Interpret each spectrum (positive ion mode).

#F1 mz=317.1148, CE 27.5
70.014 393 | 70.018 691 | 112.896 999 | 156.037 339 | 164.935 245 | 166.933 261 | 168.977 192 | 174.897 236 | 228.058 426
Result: Unknown.

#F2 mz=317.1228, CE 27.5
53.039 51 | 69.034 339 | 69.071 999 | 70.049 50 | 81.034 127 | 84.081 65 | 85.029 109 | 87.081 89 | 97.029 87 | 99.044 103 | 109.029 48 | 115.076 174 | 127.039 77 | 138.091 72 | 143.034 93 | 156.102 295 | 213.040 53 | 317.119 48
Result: Composition C14H21O8+; not identified further. Estimated probability 0.98.
Peak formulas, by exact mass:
- 53.039: C4H5+
- 69.034: C4H5O+
- 69.071: C5H9+
- 81.034: C5H5O+
- 85.029: C4H5O2+
- 87.081: C5H11O+
- 97.029: C5H5O2+
- 99.044: C5H7O2+
- 109.029: C6H5O2+
- 115.076: C6H11O2+
- 127.039: C6H7O3+ (C8H14O5 lost)
- 143.034: C6H7O4+ (C8H14O4 lost)
- 213.040: C9H9O6+ (C5H12O2 lost)

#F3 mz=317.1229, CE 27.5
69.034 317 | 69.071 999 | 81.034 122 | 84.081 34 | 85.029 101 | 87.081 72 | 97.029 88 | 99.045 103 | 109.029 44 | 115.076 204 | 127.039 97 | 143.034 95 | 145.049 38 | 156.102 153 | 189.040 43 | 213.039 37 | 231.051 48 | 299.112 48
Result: Composition C14H21O8+; not identified further. Estimated probability 0.98.
Peak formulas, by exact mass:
- 69.034: C4H5O+
- 69.071: C5H9+
- 81.034: C5H5O+
- 85.029: C4H5O2+
- 87.081: C5H11O+
- 97.029: C5H5O2+
- 99.045: C5H7O2+
- 109.029: C6H5O2+
- 115.076: C6H11O2+
- 127.039: C6H7O3+ (C8H14O5 lost)
- 143.034: C6H7O4+ (C8H14O4 lost)
- 189.040: C7H9O6+ (C7H12O2 lost)
- 231.051: C9H11O7+ (C5H10O lost)

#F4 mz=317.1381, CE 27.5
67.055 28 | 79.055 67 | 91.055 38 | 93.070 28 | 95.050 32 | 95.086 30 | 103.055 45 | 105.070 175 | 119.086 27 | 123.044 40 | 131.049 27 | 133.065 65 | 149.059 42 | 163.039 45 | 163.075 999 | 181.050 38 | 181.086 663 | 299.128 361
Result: Composition C18H21O5+; not identified further. Estimated probability 1.00.
Peak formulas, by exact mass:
- 79.055: C6H7+
- 103.055: C8H7+
- 105.070: C8H9+
- 123.044: C7H7O2+ (C11H14O3 lost)
- 133.065: C9H9O+ (C9H12O4 lost)
- 149.059: C9H9O2+ (C9H12O3 lost)
- 163.039: C9H7O3+ (C9H14O2 lost)
- 163.075: C10H11O2+ (C8H10O3 lost)
- 181.086: C10H13O3+ (C8H8O2 lost)
- 299.128: C18H19O4+ (H2O lost)

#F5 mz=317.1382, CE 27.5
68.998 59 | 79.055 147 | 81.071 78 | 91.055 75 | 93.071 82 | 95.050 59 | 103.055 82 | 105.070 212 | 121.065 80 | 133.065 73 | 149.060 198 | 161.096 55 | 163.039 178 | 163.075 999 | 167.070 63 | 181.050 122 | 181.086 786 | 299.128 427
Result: Likely formula C18H20O5 ([M+H]+, ion C18H21O5+). Estimated probability 0.84.
Chance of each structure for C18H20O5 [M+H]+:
- COc1ccc2c(c1CCO)OC(c1ccc(O)cc1O)CC2, p=13%
- something else, p=87%
Peak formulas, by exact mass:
- 68.998: C3HO2+
- 79.055: C6H7+
- 81.071: C6H9+
- 91.055: C7H7+
- 93.071: C7H9+
- 95.050: C6H7O+
- 103.055: C8H7+
- 105.070: C8H9+
- 121.065: C8H9O+ (C10H12O4 lost)
- 133.065: C9H9O+ (C9H12O4 lost)
- 149.060: C9H9O2+ (C9H12O3 lost)
- 161.096: C11H13O+ (C7H8O4 lost)
- 163.039: C9H7O3+ (C9H14O2 lost)
- 163.075: C10H11O2+ (C8H10O3 lost)
- 167.070: C9H11O3+ (C9H10O2 lost)
- 181.050: C9H9O4+ (C9H12O lost)
- 181.086: C10H13O3+ (C8H8O2 lost)
- 299.128: C18H19O4+ (H2O lost)

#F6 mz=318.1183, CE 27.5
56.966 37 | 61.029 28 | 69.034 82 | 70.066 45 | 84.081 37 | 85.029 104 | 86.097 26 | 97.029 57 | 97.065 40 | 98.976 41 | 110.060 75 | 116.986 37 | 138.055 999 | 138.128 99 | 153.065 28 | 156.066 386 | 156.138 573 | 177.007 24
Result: Likely formula C13H19NO8 ([M+H]+, ion C13H20NO8+). Likely class: Organooxygen compounds. Estimated probability 0.93.
Chance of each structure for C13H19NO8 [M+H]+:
- CC1=CC(=O)N(CCOC2OC(CO)C(O)C(O)C2O)C1=O (in silico), p=15%
- something else, p=85%
Peak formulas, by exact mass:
- 69.034: C4H5O+
- 70.066: C4H8N+
- 85.029: C4H5O2+
- 97.029: C5H5O2+
- 97.065: C6H9O+
- 110.060: C6H8NO+
- 138.055: C7H8NO2+ (C6H12O6 lost)
- 138.128: C9H16N+ (C4H4O8 lost)
- 156.066: C7H10NO3+ (C6H10O5 lost)
- 156.138: C9H18NO+ (C4H2O7 lost)

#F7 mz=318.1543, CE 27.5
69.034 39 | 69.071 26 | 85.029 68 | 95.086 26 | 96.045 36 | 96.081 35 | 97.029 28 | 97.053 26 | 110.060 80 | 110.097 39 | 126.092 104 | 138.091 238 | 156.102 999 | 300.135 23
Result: Likely formula C14H23NO7 ([M+H]+, ion C14H24NO7+). Estimated probability 0.98.
Peak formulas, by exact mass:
- 85.029: C4H5O2+
- 110.060: C6H8NO+
- 126.092: C7H12NO+ (C7H12O6 lost)
- 138.091: C8H12NO+ (C6H12O6 lost)
- 156.102: C8H14NO2+ (C6H10O5 lost)

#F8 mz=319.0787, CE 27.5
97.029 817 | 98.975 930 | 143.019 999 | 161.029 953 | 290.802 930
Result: Unassigned.

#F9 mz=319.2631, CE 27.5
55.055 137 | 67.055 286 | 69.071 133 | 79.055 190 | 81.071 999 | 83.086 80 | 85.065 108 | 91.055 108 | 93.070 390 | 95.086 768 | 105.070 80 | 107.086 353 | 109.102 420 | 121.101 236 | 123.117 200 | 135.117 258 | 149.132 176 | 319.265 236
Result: Composition C21H35O2+; not identified further. Estimated probability 1.00.
Peak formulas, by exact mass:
- 55.055: C4H7+
- 67.055: C5H7+
- 69.071: C5H9+
- 79.055: C6H7+
- 81.071: C6H9+
- 83.086: C6H11+
- 85.065: C5H9O+
- 91.055: C7H7+
- 93.070: C7H9+
- 95.086: C7H11+
- 105.070: C8H9+
- 107.086: C8H11+
- 109.102: C8H13+
- 121.101: C9H13+ (C12H22O2 lost)
- 123.117: C9H15+ (C12H20O2 lost)
- 135.117: C10H15+ (C11H20O2 lost)
- 149.132: C11H17+ (C10H18O2 lost)
- 319.265: C21H35O2+ (precursor)

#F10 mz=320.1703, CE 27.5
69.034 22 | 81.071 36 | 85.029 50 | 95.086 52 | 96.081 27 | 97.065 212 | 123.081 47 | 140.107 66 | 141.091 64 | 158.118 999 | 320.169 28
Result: Composition C14H26NO7+; not identified further. Estimated probability 1.00.
Peak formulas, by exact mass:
- 85.029: C4H5O2+
- 95.086: C7H11+
- 97.065: C6H9O+
- 123.081: C8H11O+ (C6H15NO6 lost)
- 140.107: C8H14NO+ (C6H12O6 lost)
- 141.091: C8H13O2+ (C6H13NO5 lost)
- 158.118: C8H16NO2+ (C6H10O5 lost)
- 320.169: C14H26NO7+ (precursor)

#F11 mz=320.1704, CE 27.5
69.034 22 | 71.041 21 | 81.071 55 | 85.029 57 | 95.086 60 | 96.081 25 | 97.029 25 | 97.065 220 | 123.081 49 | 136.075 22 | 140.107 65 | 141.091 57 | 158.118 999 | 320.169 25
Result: Likely formula C14H25NO7 ([M+H]+, ion C14H26NO7+). Estimated probability 0.96.
Chance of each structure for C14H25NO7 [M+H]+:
- CC(CC1CCCC(=O)N1)OC1OC(CO)C(O)C(O)C1O (in silico), p=20%
- something else, p=80%
Peak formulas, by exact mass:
- 81.071: C6H9+
- 85.029: C4H5O2+
- 95.086: C7H11+
- 97.065: C6H9O+
- 123.081: C8H11O+ (C6H15NO6 lost)
- 140.107: C8H14NO+ (C6H12O6 lost)
- 141.091: C8H13O2+ (C6H13NO5 lost)
- 158.118: C8H16NO2+ (C6H10O5 lost)
- 320.169: C14H26NO7+ (precursor)

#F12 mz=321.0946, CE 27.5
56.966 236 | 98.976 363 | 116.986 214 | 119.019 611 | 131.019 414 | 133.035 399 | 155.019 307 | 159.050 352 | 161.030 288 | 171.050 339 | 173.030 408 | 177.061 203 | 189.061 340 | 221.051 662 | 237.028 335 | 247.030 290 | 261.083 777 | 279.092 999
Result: No confident match or formula.

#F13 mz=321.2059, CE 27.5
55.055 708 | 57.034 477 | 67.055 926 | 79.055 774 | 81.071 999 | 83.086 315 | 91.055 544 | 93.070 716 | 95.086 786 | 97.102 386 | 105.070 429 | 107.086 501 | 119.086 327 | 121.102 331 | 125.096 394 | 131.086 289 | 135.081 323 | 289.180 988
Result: Composition C19H29O4+; not identified further. Estimated probability 1.00.
Peak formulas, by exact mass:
- 55.055: C4H7+
- 57.034: C3H5O+
- 67.055: C5H7+
- 79.055: C6H7+
- 81.071: C6H9+
- 83.086: C6H11+
- 91.055: C7H7+
- 93.070: C7H9+
- 95.086: C7H11+
- 97.102: C7H13+
- 105.070: C8H9+
- 107.086: C8H11+
- 119.086: C9H11+
- 121.102: C9H13+
- 125.096: C8H13O+ (C11H16O3 lost)
- 131.086: C10H11+ (C9H18O4 lost)
- 135.081: C9H11O+ (C10H18O3 lost)
- 289.180: C18H25O3+ (CH4O lost)

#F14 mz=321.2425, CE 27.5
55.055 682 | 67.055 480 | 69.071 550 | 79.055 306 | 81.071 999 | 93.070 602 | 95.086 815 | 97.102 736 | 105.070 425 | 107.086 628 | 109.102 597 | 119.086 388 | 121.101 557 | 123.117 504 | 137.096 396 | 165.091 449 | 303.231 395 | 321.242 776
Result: Composition C20H33O3+; not identified further. Estimated probability 1.00.
Peak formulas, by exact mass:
- 55.055: C4H7+
- 67.055: C5H7+
- 69.071: C5H9+
- 79.055: C6H7+
- 81.071: C6H9+
- 93.070: C7H9+
- 95.086: C7H11+
- 97.102: C7H13+
- 105.070: C8H9+
- 107.086: C8H11+
- 109.102: C8H13+
- 119.086: C9H11+
- 121.101: C9H13+
- 123.117: C9H15+ (C11H18O3 lost)
- 137.096: C9H13O+ (C11H20O2 lost)
- 165.091: C10H13O2+ (C10H20O lost)
- 321.242: C20H33O3+ (precursor)

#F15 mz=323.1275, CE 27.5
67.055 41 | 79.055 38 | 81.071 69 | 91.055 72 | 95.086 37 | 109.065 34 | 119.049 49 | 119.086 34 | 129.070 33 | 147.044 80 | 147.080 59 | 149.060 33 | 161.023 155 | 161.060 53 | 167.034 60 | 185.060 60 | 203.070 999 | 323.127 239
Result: [M+H]+ of Isobavachromene (C20H18O4); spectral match. C1=CC(C)(C)Oc2ccc(C(=O)C=Cc3ccc(O)cc3)c(O)c21.
Peak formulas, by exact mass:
- 79.055: C6H7+
- 81.071: C6H9+
- 91.055: C7H7+ benzyl/tropylium
- 109.065: C7H9O+
- 119.049: C8H7O+
- 119.086: C9H11+
- 129.070: C10H9+ (C10H10O4 lost)
- 147.044: C9H7O2+ coumaroyl acylium
- 147.080: C10H11O+ (C10H8O3 lost)
- 161.023: C9H5O3+ (C11H14O lost)
- 161.060: C10H9O2+ (C10H10O2 lost)
- 167.034: C8H7O4+ (C12H12 lost)
- 185.060: C12H9O2+ (C8H10O2 lost)
- 203.070: C12H11O3+ (C8H8O lost)
- 323.127: C20H19O4+ (precursor)

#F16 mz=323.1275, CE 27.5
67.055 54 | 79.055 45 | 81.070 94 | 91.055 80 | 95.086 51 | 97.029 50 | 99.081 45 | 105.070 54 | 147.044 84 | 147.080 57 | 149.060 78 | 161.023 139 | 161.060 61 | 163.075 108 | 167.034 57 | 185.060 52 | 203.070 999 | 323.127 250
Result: Formula C20H18O4, ion [M+H]+. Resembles Isobavachromene (CC1(C)C=Cc2c(ccc(C(=O)C=Cc3ccc(O)cc3)c2O)O1) but not peak for peak; possibly an isomer.
Peak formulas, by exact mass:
- 79.055: C6H7+
- 81.070: C6H9+
- 91.055: C7H7+
- 105.070: C8H9+
- 147.044: C9H7O2+ (C11H12O2 lost)
- 147.080: C10H11O+ (C10H8O3 lost)
- 161.023: C9H5O3+ (C11H14O lost)
- 161.060: C10H9O2+ (C10H10O2 lost)
- 167.034: C8H7O4+ (C12H12 lost)
- 185.060: C12H9O2+ (C8H10O2 lost)
- 203.070: C12H11O3+ (C8H8O lost)
- 323.127: C20H19O4+ (precursor)

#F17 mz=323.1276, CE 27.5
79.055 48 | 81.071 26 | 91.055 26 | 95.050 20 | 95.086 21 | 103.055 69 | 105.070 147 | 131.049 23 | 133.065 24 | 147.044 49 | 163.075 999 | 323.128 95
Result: Composition C20H19O4+; not identified further. Estimated probability 0.95.
Peak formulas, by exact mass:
- 79.055: C6H7+
- 103.055: C8H7+
- 105.070: C8H9+
- 147.044: C9H7O2+ (C11H12O2 lost)
- 163.075: C10H11O2+ (C10H8O2 lost)
- 323.128: C20H19O4+ (precursor)

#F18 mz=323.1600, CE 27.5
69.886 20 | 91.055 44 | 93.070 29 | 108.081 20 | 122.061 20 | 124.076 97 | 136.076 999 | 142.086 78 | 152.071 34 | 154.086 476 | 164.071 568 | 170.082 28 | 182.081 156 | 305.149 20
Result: Composition C16H23N2O5+; not identified further. Estimated probability 0.99.
Peak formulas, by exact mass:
- 91.055: C7H7+
- 124.076: C7H10NO+ (C9H13NO4 lost)
- 136.076: C8H10NO+ (C8H13NO4 lost)
- 142.086: C7H12NO2+ (C9H11NO3 lost)
- 154.086: C8H12NO2+ (C8H11NO3 lost)
- 164.071: C9H10NO2+ (C7H13NO3 lost)
- 182.081: C9H12NO3+ (C7H11NO2 lost)

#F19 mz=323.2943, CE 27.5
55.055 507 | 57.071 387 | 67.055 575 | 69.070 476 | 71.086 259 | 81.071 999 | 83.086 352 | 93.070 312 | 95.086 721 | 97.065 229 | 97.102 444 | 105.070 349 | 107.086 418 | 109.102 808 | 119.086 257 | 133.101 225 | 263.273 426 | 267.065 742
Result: Composition C21H39O2+; not identified further. Estimated probability 1.00.
Peak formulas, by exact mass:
- 55.055: C4H7+
- 57.071: C4H9+
- 67.055: C5H7+
- 69.070: C5H9+
- 71.086: C5H11+
- 81.071: C6H9+
- 83.086: C6H11+
- 93.070: C7H9+
- 95.086: C7H11+
- 97.065: C6H9O+
- 97.102: C7H13+
- 105.070: C8H9+
- 107.086: C8H11+
- 109.102: C8H13+
- 119.086: C9H11+
- 133.101: C10H13+ (C11H26O2 lost)
- 263.273: C19H35+ (C2H4O2 lost)

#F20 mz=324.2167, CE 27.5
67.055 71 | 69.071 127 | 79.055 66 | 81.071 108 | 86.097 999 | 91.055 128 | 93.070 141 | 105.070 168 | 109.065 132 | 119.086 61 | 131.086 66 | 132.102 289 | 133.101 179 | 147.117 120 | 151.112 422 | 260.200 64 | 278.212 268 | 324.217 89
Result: JA-L-Ile, C18H29NO4, [M+H]+, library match (level 2). SMILES CCC=CCC1C(=O)CCC1CC(=O)NC(C(=O)O)C(C)CC Stereochemistry is not determined.
Peak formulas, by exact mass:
- 67.055: C5H7+
- 69.071: C5H9+
- 79.055: C6H7+
- 81.071: C6H9+
- 86.097: C5H12N+
- 91.055: C7H7+
- 93.070: C7H9+
- 105.070: C8H9+
- 109.065: C7H9O+
- 119.086: C9H11+
- 131.086: C10H11+ (C8H19NO4 lost)
- 132.102: C6H14NO2+ (C12H16O2 lost)
- 133.101: C10H13+ (C8H17NO4 lost)
- 147.117: C11H15+ (C7H15NO4 lost)
- 151.112: C10H15O+ (C8H15NO3 lost)
- 278.212: C17H28NO2+ (CH2O2 lost)
- 324.217: C18H30NO4+ (precursor)

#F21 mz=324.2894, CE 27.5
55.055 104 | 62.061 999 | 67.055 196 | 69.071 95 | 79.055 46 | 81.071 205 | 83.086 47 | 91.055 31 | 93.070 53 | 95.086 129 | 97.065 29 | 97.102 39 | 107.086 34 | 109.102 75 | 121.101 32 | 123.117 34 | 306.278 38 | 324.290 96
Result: Lipid NAE 18:2 (C20H37NO2, [M+H]+); chains and positions are not fixed. Estimated probability 0.99.
Peak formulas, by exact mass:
- 55.055: C4H7+
- 62.061: C2H8NO+
- 67.055: C5H7+
- 69.071: C5H9+
- 79.055: C6H7+
- 81.071: C6H9+
- 83.086: C6H11+
- 93.070: C7H9+
- 95.086: C7H11+
- 109.102: C8H13+
- 324.290: C20H38NO2+ (precursor)

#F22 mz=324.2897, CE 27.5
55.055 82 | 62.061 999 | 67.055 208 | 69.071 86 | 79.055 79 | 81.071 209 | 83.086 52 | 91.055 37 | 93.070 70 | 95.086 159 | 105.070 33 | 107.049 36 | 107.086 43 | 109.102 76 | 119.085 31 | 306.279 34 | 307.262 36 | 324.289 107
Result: Lipid NAE 18:2 (C20H37NO2, [M+H]+); chains and positions are not fixed. Estimated probability 0.98.
Peak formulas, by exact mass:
- 55.055: C4H7+
- 62.061: C2H8NO+
- 67.055: C5H7+
- 69.071: C5H9+
- 79.055: C6H7+
- 81.071: C6H9+
- 83.086: C6H11+
- 93.070: C7H9+
- 95.086: C7H11+
- 107.086: C8H11+
- 109.102: C8H13+
- 324.289: C20H38NO2+ (precursor)

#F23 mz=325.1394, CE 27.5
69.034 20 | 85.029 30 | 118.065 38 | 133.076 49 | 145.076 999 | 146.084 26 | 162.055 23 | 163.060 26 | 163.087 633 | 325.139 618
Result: Likely formula C15H20N2O6 ([M+H]+, ion C15H21N2O6+). Estimated probability 0.99.
Chance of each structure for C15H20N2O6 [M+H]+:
- Cc1ccc2nc(COC3OC(CO)C(O)C(O)C3O)[nH]c2c1 (in silico), p=14%
- something else, p=86%
Peak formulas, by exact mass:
- 133.076: C8H9N2+ (C7H12O6 lost)
- 145.076: C9H9N2+ (C6H12O6 lost)
- 163.087: C9H11N2O+ (C6H10O5 lost)
- 325.139: C15H21N2O6+ (precursor)

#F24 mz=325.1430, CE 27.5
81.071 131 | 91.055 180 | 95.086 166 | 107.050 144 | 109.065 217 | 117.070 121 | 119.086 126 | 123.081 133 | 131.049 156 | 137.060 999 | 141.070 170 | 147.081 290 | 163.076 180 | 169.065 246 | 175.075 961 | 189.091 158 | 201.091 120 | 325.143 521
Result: Composition C20H21O4+; not identified further. Estimated probability 0.99.
Chance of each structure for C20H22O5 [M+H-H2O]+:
- COc1cc(C=CCOCC=Cc2ccc(O)c(OC)c2)ccc1O, p=10%
- COc1cc(C2CCc3cc(C=CCO)cc(OC)c3O2)ccc1O, p=5%
- something else, p=85%
Peak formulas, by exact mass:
- 81.071: C6H9+
- 91.055: C7H7+
- 95.086: C7H11+
- 107.050: C7H7O+
- 109.065: C7H9O+
- 117.070: C9H9+
- 119.086: C9H11+
- 123.081: C8H11O+
- 131.049: C9H7O+ (C11H14O3 lost)
- 137.060: C8H9O2+ (C12H12O2 lost)
- 141.070: C11H9+ (C9H12O4 lost)
- 147.081: C10H11O+ (C10H10O3 lost)
- 163.076: C10H11O2+ (C10H10O2 lost)
- 169.065: C12H9O+ (C8H12O3 lost)
- 175.075: C11H11O2+ (C9H10O2 lost)
- 189.091: C12H13O2+ (C8H8O2 lost)
- 201.091: C13H13O2+ (C7H8O2 lost)
- 325.143: C20H21O4+ (precursor)

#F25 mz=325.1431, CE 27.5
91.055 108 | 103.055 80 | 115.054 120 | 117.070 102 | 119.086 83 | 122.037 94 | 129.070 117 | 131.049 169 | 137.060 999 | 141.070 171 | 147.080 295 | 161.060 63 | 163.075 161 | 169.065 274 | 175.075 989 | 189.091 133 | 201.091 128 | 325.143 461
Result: Composition C20H21O4+; not identified further. Estimated probability 0.99.
Peak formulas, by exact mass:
- 91.055: C7H7+
- 103.055: C8H7+
- 115.054: C9H7+
- 117.070: C9H9+
- 119.086: C9H11+
- 129.070: C10H9+ (C10H12O4 lost)
- 131.049: C9H7O+ (C11H14O3 lost)
- 137.060: C8H9O2+ (C12H12O2 lost)
- 141.070: C11H9+ (C9H12O4 lost)
- 147.080: C10H11O+ (C10H10O3 lost)
- 161.060: C10H9O2+ (C10H12O2 lost)
- 163.075: C10H11O2+ (C10H10O2 lost)
- 169.065: C12H9O+ (C8H12O3 lost)
- 175.075: C11H11O2+ (C9H10O2 lost)
- 189.091: C12H13O2+ (C8H8O2 lost)
- 201.091: C13H13O2+ (C7H8O2 lost)
- 325.143: C20H21O4+ (precursor)

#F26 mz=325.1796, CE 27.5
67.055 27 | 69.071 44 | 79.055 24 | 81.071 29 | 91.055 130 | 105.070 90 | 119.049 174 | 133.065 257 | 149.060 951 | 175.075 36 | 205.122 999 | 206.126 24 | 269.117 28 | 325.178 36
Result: Likely formula C21H24O3 ([M+H]+, ion C21H25O3+). Estimated probability 0.91.
Chance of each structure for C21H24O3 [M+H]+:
- COc1ccc2c(c1CC=C(C)C)OC(c1ccc(O)cc1)CC2, p=8%
- COc1cc(O)c(CC=Cc2ccc(O)cc2)cc1CC=C(C)C, p=7%
- something else, p=85%
Peak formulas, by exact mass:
- 69.071: C5H9+
- 91.055: C7H7+
- 105.070: C8H9+
- 119.049: C8H7O+
- 133.065: C9H9O+ (C12H16O2 lost)
- 149.060: C9H9O2+ (C12H16O lost)
- 205.122: C13H17O2+ (C8H8O lost)
- 325.178: C21H25O3+ (precursor)

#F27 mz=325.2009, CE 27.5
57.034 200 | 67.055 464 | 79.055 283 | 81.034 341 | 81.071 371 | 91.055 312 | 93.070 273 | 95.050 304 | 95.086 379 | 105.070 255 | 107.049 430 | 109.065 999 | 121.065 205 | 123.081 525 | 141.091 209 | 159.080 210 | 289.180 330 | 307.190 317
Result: Composition C18H29O5+; not identified further. Estimated probability 1.00.
Peak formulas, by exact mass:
- 57.034: C3H5O+
- 67.055: C5H7+
- 79.055: C6H7+
- 81.034: C5H5O+
- 81.071: C6H9+
- 91.055: C7H7+
- 93.070: C7H9+
- 95.050: C6H7O+
- 95.086: C7H11+
- 105.070: C8H9+
- 107.049: C7H7O+
- 109.065: C7H9O+
- 121.065: C8H9O+
- 123.081: C8H11O+
- 141.091: C8H13O2+ (C10H16O3 lost)
- 159.080: C11H11O+ (C7H18O4 lost)
- 289.180: C18H25O3+ (2 H2O lost)
- 307.190: C18H27O4+ (H2O lost)

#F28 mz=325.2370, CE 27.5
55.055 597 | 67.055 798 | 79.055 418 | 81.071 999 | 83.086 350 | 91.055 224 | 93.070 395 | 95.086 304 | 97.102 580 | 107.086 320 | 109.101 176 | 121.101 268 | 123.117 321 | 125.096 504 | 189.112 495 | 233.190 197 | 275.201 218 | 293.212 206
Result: Composition C19H33O4+; not identified further. Estimated probability 1.00.
Peak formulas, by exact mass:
- 55.055: C4H7+
- 67.055: C5H7+
- 79.055: C6H7+
- 81.071: C6H9+
- 83.086: C6H11+
- 91.055: C7H7+
- 93.070: C7H9+
- 95.086: C7H11+
- 97.102: C7H13+
- 107.086: C8H11+
- 109.101: C8H13+
- 121.101: C9H13+
- 123.117: C9H15+
- 125.096: C8H13O+
- 189.112: C9H17O4+ (C10H16 lost)
- 233.190: C16H25O+ (C3H8O3 lost)
- 275.201: C18H27O2+ (CH6O2 lost)
- 293.212: C18H29O3+ (CH4O lost)

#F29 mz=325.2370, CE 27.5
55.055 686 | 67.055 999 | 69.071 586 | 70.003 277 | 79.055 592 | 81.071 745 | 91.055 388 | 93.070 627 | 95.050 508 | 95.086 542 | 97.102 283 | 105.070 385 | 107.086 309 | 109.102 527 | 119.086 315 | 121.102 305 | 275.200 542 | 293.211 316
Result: Composition C19H33O4+; not identified further. Estimated probability 1.00.
Peak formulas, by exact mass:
- 55.055: C4H7+
- 67.055: C5H7+
- 69.071: C5H9+
- 79.055: C6H7+
- 81.071: C6H9+
- 91.055: C7H7+
- 93.070: C7H9+
- 95.050: C6H7O+
- 95.086: C7H11+
- 97.102: C7H13+
- 105.070: C8H9+
- 107.086: C8H11+
- 109.102: C8H13+
- 119.086: C9H11+
- 121.102: C9H13+
- 275.200: C18H27O2+ (CH6O2 lost)
- 293.211: C18H29O3+ (CH4O lost)

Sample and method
Study organism: Morus alba
MS platform: Q Exactive
Data set: Reference metabolome of Morus alba, several tissues, redundant spectra removed
